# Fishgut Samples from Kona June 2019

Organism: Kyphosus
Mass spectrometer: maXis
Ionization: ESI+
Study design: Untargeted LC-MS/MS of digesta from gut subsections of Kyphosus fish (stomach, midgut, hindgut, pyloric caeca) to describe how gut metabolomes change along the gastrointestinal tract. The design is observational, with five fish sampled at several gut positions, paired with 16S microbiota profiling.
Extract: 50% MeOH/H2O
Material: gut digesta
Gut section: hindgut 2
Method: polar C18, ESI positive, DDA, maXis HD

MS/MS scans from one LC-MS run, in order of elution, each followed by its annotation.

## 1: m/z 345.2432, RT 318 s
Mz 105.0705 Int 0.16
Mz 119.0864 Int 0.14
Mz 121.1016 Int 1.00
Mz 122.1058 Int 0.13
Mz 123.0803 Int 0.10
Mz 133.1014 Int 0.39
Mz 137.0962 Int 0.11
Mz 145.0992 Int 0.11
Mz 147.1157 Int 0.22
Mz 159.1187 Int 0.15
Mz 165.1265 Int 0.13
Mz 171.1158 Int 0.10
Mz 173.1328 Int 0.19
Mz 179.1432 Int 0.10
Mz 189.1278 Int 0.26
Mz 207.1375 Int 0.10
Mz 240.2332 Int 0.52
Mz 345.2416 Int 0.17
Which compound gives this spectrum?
The ion is C22H33O3+. Confidence 0.99.
Peak assignments: 345.2416: C22H33O3+ precursor | 207.1375: C13H19O2+ | 189.1278: C13H17O+ | 179.1432: C12H19O+ | 173.1328: C13H17+ | 137.0962: C9H13O+ | 133.1014: C10H13+ | 123.0803: C8H11O+ | 121.1016: C9H13+ | 119.0864: C9H11+ | 105.0705: C8H9+

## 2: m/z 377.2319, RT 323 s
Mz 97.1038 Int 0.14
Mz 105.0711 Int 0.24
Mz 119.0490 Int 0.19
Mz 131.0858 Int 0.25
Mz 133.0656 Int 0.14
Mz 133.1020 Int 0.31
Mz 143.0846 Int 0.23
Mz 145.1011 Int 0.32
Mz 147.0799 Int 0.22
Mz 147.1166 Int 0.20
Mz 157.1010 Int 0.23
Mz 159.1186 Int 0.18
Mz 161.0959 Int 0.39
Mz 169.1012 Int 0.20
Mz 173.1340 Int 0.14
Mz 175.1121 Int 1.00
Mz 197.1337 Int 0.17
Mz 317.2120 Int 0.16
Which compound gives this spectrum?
Likely formula C22H32O5 ([M+H]+, ion C22H33O5+). Confidence 0.83.
Peak assignments: 317.2120: C20H29O3+ loss of C2H4O2 | 197.1337: C15H17+ | 175.1121: C12H15O+ | 169.1012: C13H13+ | 161.0959: C11H13O+ | 157.1010: C12H13+ | 147.1166: C11H15+ | 147.0799: C10H11O+ | 145.1011: C11H13+ | 133.1020: C10H13+ | 133.0656: C9H9O+ | 131.0858: C10H11+ | 119.0490: C8H7O+

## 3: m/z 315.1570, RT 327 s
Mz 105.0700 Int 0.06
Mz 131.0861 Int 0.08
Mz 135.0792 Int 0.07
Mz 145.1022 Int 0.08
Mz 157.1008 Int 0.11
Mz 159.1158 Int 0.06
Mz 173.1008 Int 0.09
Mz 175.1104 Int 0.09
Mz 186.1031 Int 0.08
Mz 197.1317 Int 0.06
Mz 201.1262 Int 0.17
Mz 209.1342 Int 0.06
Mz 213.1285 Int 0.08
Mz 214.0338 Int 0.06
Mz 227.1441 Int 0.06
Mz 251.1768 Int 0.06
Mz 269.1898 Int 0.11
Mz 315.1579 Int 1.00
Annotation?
The ion is C17H24NaO4+. Confidence 0.94.
Peak assignments: 315.1579: C17H24NaO4+ precursor | 227.1441: C16H19O+ loss of CH5NaO3 | 213.1285: C15H17O+ | 201.1262: C12H18NaO+ | 175.1104: C10H16NaO+ | 157.1008: C12H13+ | 145.1022: C11H13+ | 135.0792: C7H12NaO+ | 131.0861: C10H11+ | 105.0700: C8H9+
